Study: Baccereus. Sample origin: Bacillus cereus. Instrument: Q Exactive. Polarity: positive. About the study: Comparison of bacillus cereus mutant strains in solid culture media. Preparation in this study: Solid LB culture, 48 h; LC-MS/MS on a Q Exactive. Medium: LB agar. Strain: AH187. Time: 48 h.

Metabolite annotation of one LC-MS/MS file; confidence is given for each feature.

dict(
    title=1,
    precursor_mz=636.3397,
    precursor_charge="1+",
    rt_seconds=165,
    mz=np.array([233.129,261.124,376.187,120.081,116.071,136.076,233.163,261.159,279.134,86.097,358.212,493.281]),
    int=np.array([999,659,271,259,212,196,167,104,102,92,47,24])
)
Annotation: Likely formula C34H45N5O7 ([M+H]+, ion C34H46N5O7+).
Annotated peaks: 86.097 C5H12N+ | 116.071 C5H10NO2+ | 120.081 C8H10N+ | 136.076 C8H10NO+ | 233.129 C13H17N2O2+ | 261.124 C14H17N2O3+ | 261.159 C15H21N2O2+ | 279.134 C14H19N2O4+ | 358.212 C20H28N3O3+ | 376.187 C19H26N3O5+
Chance of each structure for C34H45N5O7 [M+H]+: 0.06 CC(C)CC(NC(=O)C(N)Cc1ccccc1)C(=O)N1CCCC1C(=O)NC(Cc1ccc(O)cc1)C(=O)N1CCCC1C(=O)O (in silico) | 0.05 CCC(C)C(NC(=O)C(N)Cc1ccccc1)C(=O)N1CCCC1C(=O)NC(Cc1ccc(O)cc1)C(=O)N1CCCC1C(=O)O (in silico) | 0.89 not listed

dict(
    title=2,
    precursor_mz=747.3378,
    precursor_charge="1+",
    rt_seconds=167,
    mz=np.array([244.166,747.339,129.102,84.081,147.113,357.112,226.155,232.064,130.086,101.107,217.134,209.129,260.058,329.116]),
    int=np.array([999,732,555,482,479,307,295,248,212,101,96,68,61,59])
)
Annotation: No annotation.

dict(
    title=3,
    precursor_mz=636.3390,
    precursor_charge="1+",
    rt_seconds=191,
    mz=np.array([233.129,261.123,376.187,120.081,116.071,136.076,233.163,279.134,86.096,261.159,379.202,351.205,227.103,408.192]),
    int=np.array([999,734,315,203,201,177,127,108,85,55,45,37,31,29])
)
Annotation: Likely formula C34H45N5O7 ([M+H]+, ion C34H46N5O7+).
Annotated peaks: 86.096 C5H12N+ | 116.071 C5H10NO2+ | 120.081 C8H10N+ | 136.076 C8H10NO+ | 233.129 C13H17N2O2+ | 261.123 C14H17N2O3+ | 279.134 C14H19N2O4+ | 376.187 C19H26N3O5+ | 379.202 C23H27N2O3+
Chance of each structure for C34H45N5O7 [M+H]+: 0.07 CCC(C)C(NC(=O)C(N)Cc1ccccc1)C(=O)N1CCCC1C(=O)NC(Cc1ccc(O)cc1)C(=O)N1CCCC1C(=O)O (in silico) | 0.05 CC(C)CC(NC(=O)C(N)Cc1ccccc1)C(=O)N1CCCC1C(=O)NC(Cc1ccc(O)cc1)C(=O)N1CCCC1C(=O)O (in silico) | 0.88 not listed

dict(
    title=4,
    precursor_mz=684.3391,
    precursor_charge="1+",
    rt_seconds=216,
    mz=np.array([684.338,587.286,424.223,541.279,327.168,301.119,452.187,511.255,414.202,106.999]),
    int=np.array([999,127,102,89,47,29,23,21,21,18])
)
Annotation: No annotation.

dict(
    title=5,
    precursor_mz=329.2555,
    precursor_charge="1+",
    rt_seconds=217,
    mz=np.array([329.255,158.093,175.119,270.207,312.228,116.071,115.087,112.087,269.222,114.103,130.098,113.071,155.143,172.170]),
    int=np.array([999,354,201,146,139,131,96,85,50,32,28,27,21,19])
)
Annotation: [M+H]+, C16H32N4O3, CCCCCCCCCC(=O)NC(CCCN=C(N)N)C(=O)O, C10:0 N-Acyl Arginine [level 2].
Annotated peaks: 112.087 C5H10N3+ | 113.071 C5H9N2O+ | 114.103 C5H12N3+ | 115.087 C5H11N2O+ | 116.071 C5H10NO2+ | 130.098 C5H12N3O+ | 155.143 C10H19O+ from *C(=O)CCCCCCCCC | 158.093 C6H12N3O2+ from *C(CCCN=C(N)N)C(=O)O | 172.170 C10H22NO+ from *NC(=O)CCCCCCCCC | 175.119 C6H15N4O2+ from *NC(CCCN=C(N)N)C(=O)O | 269.222 C15H29N2O2+ | 270.207 C15H28NO3+ from *CCCC(NC(=O)CCCCCCCCC)C(=O)O | 312.228 C16H30N3O3+ | 329.255 precursor

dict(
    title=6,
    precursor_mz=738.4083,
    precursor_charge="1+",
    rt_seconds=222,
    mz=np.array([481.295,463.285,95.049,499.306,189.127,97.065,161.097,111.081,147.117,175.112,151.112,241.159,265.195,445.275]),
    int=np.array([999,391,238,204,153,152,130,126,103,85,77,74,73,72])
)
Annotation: Level 3: C38H56O13 | [M+NH4]+ | Cucurbitacin B 2-O-beta-D-glucoside or isomer | CC(=O)OC(C)(C)C=CC(=O)C(C)(O)C1C(O)CC2(C)C3CC=C4C(CC(OC5OC(CO)C(O)C(O)C5O)C(=O)C4(C)C)C3(C)C(=O)CC12C. Belongs to Lipids and lipid-like molecules / Steroids and steroid derivatives.
Annotated peaks: 95.049 C6H7O+ | 97.065 C6H9O+ | 111.081 C7H11O+ | 151.112 C10H15O+ | 161.097 C11H13O+ | 175.112 C12H15O+ | 189.127 C13H17O+ | 241.159 C17H21O+ | 265.195 C20H25+ | 481.295 C30H41O5+ | 499.306 C30H43O6+

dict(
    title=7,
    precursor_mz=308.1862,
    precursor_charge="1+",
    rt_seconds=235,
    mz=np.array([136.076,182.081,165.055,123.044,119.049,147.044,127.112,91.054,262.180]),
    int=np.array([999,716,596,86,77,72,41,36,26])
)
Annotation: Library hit: Tyr-C8:0; C17H25NO4; [M+H]+; CCCCCCCC(=O)NC(Cc1ccc(O)cc1)C(=O)O. (Organic acids and derivatives / Carboxylic acids and derivatives).
Annotated peaks: 91.054 C7H7+ benzyl/tropylium | 119.049 C8H7O+ | 123.044 C7H7O2+ | 127.112 C8H15O+ from *C(=O)CCCCCCC | 136.076 C8H10NO+ tyrosine immonium | 147.044 C9H7O2+ | 165.055 C9H9O3+ from *C(Cc1ccc(O)cc1)C(=O)O | 182.081 C9H12NO3+ from *NC(Cc1ccc(O)cc1)C(=O)O | 262.180 C16H24NO2+

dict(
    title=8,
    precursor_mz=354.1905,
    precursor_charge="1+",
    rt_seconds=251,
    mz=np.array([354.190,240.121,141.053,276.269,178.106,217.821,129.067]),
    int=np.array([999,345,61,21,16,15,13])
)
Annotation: No annotation.

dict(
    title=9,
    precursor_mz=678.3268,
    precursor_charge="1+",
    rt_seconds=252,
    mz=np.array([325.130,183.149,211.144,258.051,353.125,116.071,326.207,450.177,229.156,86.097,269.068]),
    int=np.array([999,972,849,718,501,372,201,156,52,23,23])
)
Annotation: No annotation.

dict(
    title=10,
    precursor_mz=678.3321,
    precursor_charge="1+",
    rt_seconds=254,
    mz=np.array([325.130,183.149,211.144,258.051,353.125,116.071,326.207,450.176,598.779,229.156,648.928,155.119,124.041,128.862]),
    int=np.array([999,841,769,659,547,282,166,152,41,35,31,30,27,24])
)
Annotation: Unassigned.

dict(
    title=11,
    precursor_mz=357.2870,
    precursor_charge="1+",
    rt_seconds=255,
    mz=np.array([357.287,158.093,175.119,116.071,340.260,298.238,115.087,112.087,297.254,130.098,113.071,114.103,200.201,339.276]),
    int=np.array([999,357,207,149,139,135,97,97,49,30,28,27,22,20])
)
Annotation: Putatively Arg-C12:0 (C18H36N4O3, [M+H]+): CCCCCCCCCCCC(=O)NC(CCCN=C(N)N)C(=O)O The spectrum does not place double bonds or branches. Class: Organic acids and derivatives > Carboxylic acids and derivatives.
Annotated peaks: 112.087 C5H10N3+ | 113.071 C5H9N2O+ | 114.103 C5H12N3+ | 115.087 C5H11N2O+ | 116.071 C5H10NO2+ | 130.098 C5H12N3O+ | 158.093 C6H12N3O2+ | 175.119 C6H15N4O2+ | 200.201 C12H26NO+ | 297.254 C17H33N2O2+ | 298.238 C17H32NO3+ | 339.276 C18H35N4O2+ | 340.260 C18H34N3O3+ | 357.287 precursor

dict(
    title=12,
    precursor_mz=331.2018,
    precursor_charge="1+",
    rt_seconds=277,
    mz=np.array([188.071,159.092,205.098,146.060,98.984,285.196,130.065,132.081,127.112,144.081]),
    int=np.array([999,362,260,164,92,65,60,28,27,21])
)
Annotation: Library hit: Trp-C8:0; C19H26N2O3; [M+H]+; CCCCCCCC(=O)NC(Cc1c[nH]c2ccccc12)C(=O)O.
Annotated peaks: 127.112 C8H15O+ from *C(=O)CCCCCCC | 130.065 C9H8N+ indolylmethyl (quinolinium) | 132.081 C9H10N+ from *Cc1c[nH]c2ccccc12 | 144.081 C10H10N+ | 146.060 C9H8NO+ | 159.092 C10H11N2+ tryptophan immonium | 188.071 C11H10NO2+ from *C(Cc1c[nH]c2ccccc12)C(=O)O | 205.098 C11H13N2O2+ from *NC(Cc1c[nH]c2ccccc12)C(=O)O | 285.196 C18H25N2O+

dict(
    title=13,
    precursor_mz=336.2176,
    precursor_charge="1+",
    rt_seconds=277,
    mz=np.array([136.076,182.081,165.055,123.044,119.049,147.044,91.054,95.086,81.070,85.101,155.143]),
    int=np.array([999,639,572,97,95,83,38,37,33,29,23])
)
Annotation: C19H29NO4, seen as [M+H]+. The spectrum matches C10:0 N-Acyl Tyrosine, OC(=O)C(Cc1ccc(O)cc1)NC(=O)CCCCCCCCC (MSI level 2). (Carboxylic acids and derivatives).
Annotated peaks: 81.070 C6H9+ | 85.101 C6H13+ from *CCCCCC | 91.054 C7H7+ benzyl/tropylium | 95.086 C7H11+ | 119.049 C8H7O+ | 123.044 C7H7O2+ | 136.076 C8H10NO+ tyrosine immonium | 147.044 C9H7O2+ | 155.143 C10H19O+ from *C(=O)CCCCCCCCC | 165.055 C9H9O3+ from *C(Cc1ccc(O)cc1)C(=O)O | 182.081 C9H12NO3+ from *NC(Cc1ccc(O)cc1)C(=O)O

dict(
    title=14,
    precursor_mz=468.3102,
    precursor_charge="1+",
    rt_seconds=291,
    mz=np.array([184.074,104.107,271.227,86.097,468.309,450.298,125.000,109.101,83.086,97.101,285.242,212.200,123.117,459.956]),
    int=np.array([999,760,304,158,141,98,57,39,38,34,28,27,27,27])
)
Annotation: lysophosphatidylcholine; LPC 14:0; C22H46NO7P; [M+H]+.
Annotated peaks: 86.097 C5H12N+ | 104.107 C5H14NO+ | 125.000 C2H6O4P+ | 184.074 C5H15NO4P+ | 271.227 C16H31O3+ | 450.298 C22H45NO6P+ | 468.309 precursor

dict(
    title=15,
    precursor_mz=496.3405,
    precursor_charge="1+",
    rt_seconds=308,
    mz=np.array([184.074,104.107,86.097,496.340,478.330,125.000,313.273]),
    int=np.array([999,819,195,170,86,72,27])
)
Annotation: [M+H]+ of LPC 16:0, C24H50NO7P (rule-based lipid annotation).
Annotated peaks: 86.097 C5H12N+ | 104.107 C5H14NO+ | 125.000 C2H6O4P+ | 184.074 C5H15NO4P+ | 478.330 C24H49NO6P+ | 496.340 precursor

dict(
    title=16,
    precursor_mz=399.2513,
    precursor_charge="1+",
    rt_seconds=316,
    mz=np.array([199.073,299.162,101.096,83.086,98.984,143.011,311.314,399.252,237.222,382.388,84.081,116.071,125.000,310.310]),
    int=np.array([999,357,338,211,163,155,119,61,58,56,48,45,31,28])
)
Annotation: Level 3: C18H39O7P | [M+H]+ | Tri(butoxyethyl)phosphate or isomer | CCCCOCCOP(=O)(OCCOCCCC)OCCOCCCC. Belongs to Organic phosphoric acids and derivatives.
Annotated peaks: 83.086 C6H11+ | 98.984 H4O4P+ | 101.096 C6H13O+ | 125.000 C2H6O4P+ | 143.011 C2H8O5P+ | 199.073 C6H16O5P+ | 299.162 C12H28O6P+ | 399.252 precursor

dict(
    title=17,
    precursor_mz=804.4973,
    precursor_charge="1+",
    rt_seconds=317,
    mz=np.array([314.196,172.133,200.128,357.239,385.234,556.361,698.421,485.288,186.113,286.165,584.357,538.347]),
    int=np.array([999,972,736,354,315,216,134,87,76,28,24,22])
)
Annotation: Unknown.

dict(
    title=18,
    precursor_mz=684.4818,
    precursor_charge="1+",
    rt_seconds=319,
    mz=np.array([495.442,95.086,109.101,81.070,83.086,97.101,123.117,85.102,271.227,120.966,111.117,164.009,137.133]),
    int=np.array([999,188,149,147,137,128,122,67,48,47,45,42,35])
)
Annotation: [M+NH4]+ of PG 28:0, C34H67O10P (rule-based lipid annotation).
Annotated peaks: 81.070 C6H9+ | 83.086 C6H11+ | 85.102 C6H13+ | 95.086 C7H11+ | 97.101 C7H13+ | 109.101 C8H13+ | 111.117 C8H15+ | 123.117 C9H15+ | 271.227 C16H31O3+ | 495.442 C31H59O4+

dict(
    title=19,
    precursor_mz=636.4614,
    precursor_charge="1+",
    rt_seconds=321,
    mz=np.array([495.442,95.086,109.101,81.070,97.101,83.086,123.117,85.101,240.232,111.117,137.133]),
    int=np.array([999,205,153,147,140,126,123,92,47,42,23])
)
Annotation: Fragments are those of a phosphatidylethanolamine. Mass fits PE 28:0, C33H66NO8P, as [M+H]+.
Annotated peaks: 81.070 C6H9+ | 83.086 C6H11+ | 85.101 C6H13+ | 95.086 C7H11+ | 97.101 C7H13+ | 109.101 C8H13+ | 111.117 C8H15+ | 123.117 C9H15+ | 240.232 C15H30NO+ | 495.442 C31H59O4+

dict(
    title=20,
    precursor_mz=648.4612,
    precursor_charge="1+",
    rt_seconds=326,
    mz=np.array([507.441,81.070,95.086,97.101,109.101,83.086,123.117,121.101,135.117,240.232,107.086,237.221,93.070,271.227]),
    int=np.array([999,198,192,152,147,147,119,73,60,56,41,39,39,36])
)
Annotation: Lipid: PE 29:1 (C34H66NO8P, [M+H]+). Only the total of carbons and double bonds is known.
Annotated peaks: 81.070 C6H9+ | 83.086 C6H11+ | 95.086 C7H11+ | 97.101 C7H13+ | 107.086 C8H11+ | 109.101 C8H13+ | 121.101 C9H13+ | 123.117 C9H15+ | 135.117 C10H15+ | 240.232 C15H30NO+ | 507.441 C32H59O4+

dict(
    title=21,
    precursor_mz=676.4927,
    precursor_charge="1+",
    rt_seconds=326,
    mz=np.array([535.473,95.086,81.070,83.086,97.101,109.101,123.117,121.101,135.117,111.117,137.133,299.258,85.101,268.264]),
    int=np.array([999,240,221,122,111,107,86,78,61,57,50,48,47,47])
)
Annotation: PE 31:1, C36H70NO8P, [M+H]+; phosphatidylethanolamine by its class-specific fragments.
Annotated peaks: 81.070 C6H9+ | 83.086 C6H11+ | 85.101 C6H13+ | 95.086 C7H11+ | 97.101 C7H13+ | 109.101 C8H13+ | 111.117 C8H15+ | 121.101 C9H13+ | 123.117 C9H15+ | 135.117 C10H15+ | 137.133 C10H17+ | 268.264 C17H34NO+ | 299.258 C18H35O3+ | 535.473 C34H63O4+

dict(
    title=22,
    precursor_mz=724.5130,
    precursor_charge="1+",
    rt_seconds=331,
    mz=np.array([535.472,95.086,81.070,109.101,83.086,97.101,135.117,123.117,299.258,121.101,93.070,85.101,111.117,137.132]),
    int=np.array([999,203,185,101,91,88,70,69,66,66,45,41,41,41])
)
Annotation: Fragments are those of a phosphatidylglycerol (or its isomer BMP). Mass fits PG 31:1, C37H71O10P, as [M+NH4]+. Sum composition; the individual chains are not resolved.
Annotated peaks: 81.070 C6H9+ | 83.086 C6H11+ | 85.101 C6H13+ | 93.070 C7H9+ | 95.086 C7H11+ | 97.101 C7H13+ | 109.101 C8H13+ | 111.117 C8H15+ | 121.101 C9H13+ | 123.117 C9H15+ | 135.117 C10H15+ | 137.132 C10H17+ | 299.258 C18H35O3+ | 535.472 C34H63O4+

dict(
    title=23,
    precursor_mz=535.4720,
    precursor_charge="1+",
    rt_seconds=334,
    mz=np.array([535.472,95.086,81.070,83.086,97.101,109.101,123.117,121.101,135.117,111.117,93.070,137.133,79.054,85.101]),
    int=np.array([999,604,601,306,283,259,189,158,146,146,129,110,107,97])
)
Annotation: Tentative composition C34H63O4+.
Annotated peaks: 79.054 C6H7+ | 81.070 C6H9+ | 83.086 C6H11+ | 85.101 C6H13+ | 93.070 C7H9+ | 95.086 C7H11+ | 97.101 C7H13+ | 109.101 C8H13+ | 111.117 C8H15+ | 121.101 C9H13+ | 123.117 C9H15+ | 135.117 C10H15+ | 137.133 C10H17+ | 535.472 precursor

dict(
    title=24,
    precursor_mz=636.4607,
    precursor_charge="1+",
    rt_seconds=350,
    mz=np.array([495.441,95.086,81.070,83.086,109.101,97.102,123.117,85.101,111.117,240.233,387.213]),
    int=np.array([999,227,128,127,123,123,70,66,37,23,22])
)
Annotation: Fragments are those of a phosphatidylethanolamine. Mass fits PE 28:0, C33H66NO8P, as [M+H]+.
Annotated peaks: 81.070 C6H9+ | 83.086 C6H11+ | 85.101 C6H13+ | 95.086 C7H11+ | 97.102 C7H13+ | 109.101 C8H13+ | 123.117 C9H15+ | 495.441 C31H59O4+

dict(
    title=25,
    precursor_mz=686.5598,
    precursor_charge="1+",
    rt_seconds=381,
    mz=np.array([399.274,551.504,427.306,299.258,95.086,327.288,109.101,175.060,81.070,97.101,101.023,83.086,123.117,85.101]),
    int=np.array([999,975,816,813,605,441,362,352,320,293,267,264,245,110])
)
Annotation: Likely formula C39H72O8 ([M+NH4]+, ion C39H76NO8+). Class: Glycerolipids.
Annotated peaks: 81.070 C6H9+ | 83.086 C6H11+ | 85.101 C6H13+ | 95.086 C7H11+ | 97.101 C7H13+ | 101.023 C4H5O3+ | 109.101 C8H13+ | 123.117 C9H15+ | 175.060 C7H11O5+ | 299.258 C18H35O3+ | 399.274 C22H39O6+ | 427.306 C24H43O6+ | 551.504 C35H67O4+

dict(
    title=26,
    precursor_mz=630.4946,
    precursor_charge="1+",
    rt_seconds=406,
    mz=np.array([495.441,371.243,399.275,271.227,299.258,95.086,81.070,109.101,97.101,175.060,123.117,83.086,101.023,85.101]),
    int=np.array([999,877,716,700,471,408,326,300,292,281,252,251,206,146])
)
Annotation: Likely formula C35H64O8 ([M+NH4]+, ion C35H68NO8+). Class: Glycerolipids.
Annotated peaks: 81.070 C6H9+ | 83.086 C6H11+ | 85.101 C6H13+ | 95.086 C7H11+ | 97.101 C7H13+ | 101.023 C4H5O3+ | 109.101 C8H13+ | 123.117 C9H15+ | 175.060 C7H11O5+ | 271.227 C16H31O3+ | 299.258 C18H35O3+ | 371.243 C20H35O6+ | 399.275 C22H39O6+ | 495.441 C31H59O4+

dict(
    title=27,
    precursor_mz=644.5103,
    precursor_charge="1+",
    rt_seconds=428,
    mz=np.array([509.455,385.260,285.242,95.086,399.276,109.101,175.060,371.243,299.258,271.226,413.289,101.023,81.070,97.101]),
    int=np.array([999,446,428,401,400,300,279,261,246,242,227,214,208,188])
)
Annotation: Likely formula C36H66O8 ([M+NH4]+, ion C36H70NO8+). Class: Glycerolipids.
Annotated peaks: 81.070 C6H9+ | 95.086 C7H11+ | 97.101 C7H13+ | 101.023 C4H5O3+ | 109.101 C8H13+ | 175.060 C7H11O5+ | 271.226 C16H31O3+ | 285.242 C17H33O3+ | 299.258 C18H35O3+ | 371.243 C20H35O6+ | 385.260 C21H37O6+ | 399.276 C22H39O6+ | 413.289 C23H41O6+ | 509.455 C32H61O4+

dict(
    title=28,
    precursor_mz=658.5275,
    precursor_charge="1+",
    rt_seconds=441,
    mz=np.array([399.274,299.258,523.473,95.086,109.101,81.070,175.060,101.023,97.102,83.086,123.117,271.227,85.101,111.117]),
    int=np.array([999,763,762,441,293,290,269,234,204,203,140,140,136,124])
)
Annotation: Likely formula C37H68O8 ([M+NH4]+, ion C37H72NO8+). Class: Glycerolipids.
Annotated peaks: 81.070 C6H9+ | 83.086 C6H11+ | 85.101 C6H13+ | 95.086 C7H11+ | 97.102 C7H13+ | 101.023 C4H5O3+ | 109.101 C8H13+ | 111.117 C8H15+ | 123.117 C9H15+ | 175.060 C7H11O5+ | 271.227 C16H31O3+ | 299.258 C18H35O3+ | 399.274 C22H39O6+ | 523.473 C33H63O4+

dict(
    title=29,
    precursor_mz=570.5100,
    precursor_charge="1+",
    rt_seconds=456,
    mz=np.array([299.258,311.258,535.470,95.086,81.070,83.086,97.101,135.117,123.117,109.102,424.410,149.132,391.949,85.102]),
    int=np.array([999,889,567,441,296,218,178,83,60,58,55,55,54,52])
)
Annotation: Level 3: DG 15:0_16:1 | C34H64O5 | [M+NH4]+. Chain lengths come from the fragments; sn-positions and double-bond positions are open.
Annotated peaks: 81.070 C6H9+ | 83.086 C6H11+ | 85.102 C6H13+ | 95.086 C7H11+ | 97.101 C7H13+ | 109.102 C8H13+ | 123.117 C9H15+ | 135.117 C10H15+ | 149.132 C11H17+ | 299.258 C18H35O3+ | 311.258 C19H35O3+ | 535.470 C34H63O4+

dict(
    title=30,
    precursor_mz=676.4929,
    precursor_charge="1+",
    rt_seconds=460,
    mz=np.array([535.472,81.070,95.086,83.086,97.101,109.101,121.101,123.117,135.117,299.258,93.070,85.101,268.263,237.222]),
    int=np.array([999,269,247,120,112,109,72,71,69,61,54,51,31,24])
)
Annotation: Level 3: PE 31:1 | C36H70NO8P | [M+H]+.
Annotated peaks: 81.070 C6H9+ | 83.086 C6H11+ | 85.101 C6H13+ | 93.070 C7H9+ | 95.086 C7H11+ | 97.101 C7H13+ | 109.101 C8H13+ | 121.101 C9H13+ | 123.117 C9H15+ | 135.117 C10H15+ | 299.258 C18H35O3+ | 535.472 C34H63O4+

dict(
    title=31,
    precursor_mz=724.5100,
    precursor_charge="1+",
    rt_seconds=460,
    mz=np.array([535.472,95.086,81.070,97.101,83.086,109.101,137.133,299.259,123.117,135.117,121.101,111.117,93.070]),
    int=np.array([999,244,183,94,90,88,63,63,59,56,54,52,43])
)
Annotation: phosphatidylglycerol (or its isomer BMP); PG 31:1; C37H71O10P; [M+NH4]+.
Annotated peaks: 81.070 C6H9+ | 83.086 C6H11+ | 93.070 C7H9+ | 95.086 C7H11+ | 97.101 C7H13+ | 109.101 C8H13+ | 111.117 C8H15+ | 121.101 C9H13+ | 123.117 C9H15+ | 135.117 C10H15+ | 137.133 C10H17+ | 299.259 C18H35O3+ | 535.472 C34H63O4+

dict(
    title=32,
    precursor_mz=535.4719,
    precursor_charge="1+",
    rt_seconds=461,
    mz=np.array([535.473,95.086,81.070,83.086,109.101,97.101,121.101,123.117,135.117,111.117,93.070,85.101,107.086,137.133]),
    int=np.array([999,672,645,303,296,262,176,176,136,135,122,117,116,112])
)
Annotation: Tentative composition C34H63O4+.
Annotated peaks: 81.070 C6H9+ | 83.086 C6H11+ | 85.101 C6H13+ | 93.070 C7H9+ | 95.086 C7H11+ | 97.101 C7H13+ | 107.086 C8H11+ | 109.101 C8H13+ | 111.117 C8H15+ | 121.101 C9H13+ | 123.117 C9H15+ | 135.117 C10H15+ | 137.133 C10H17+ | 535.473 precursor

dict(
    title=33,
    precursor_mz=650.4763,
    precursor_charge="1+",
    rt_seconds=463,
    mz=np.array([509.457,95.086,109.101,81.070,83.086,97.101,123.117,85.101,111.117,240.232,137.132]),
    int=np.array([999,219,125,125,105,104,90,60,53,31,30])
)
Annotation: phosphatidylethanolamine; PE 29:0; C34H68NO8P; [M+H]+.
Annotated peaks: 81.070 C6H9+ | 83.086 C6H11+ | 85.101 C6H13+ | 95.086 C7H11+ | 97.101 C7H13+ | 109.101 C8H13+ | 111.117 C8H15+ | 123.117 C9H15+ | 509.457 C32H61O4+
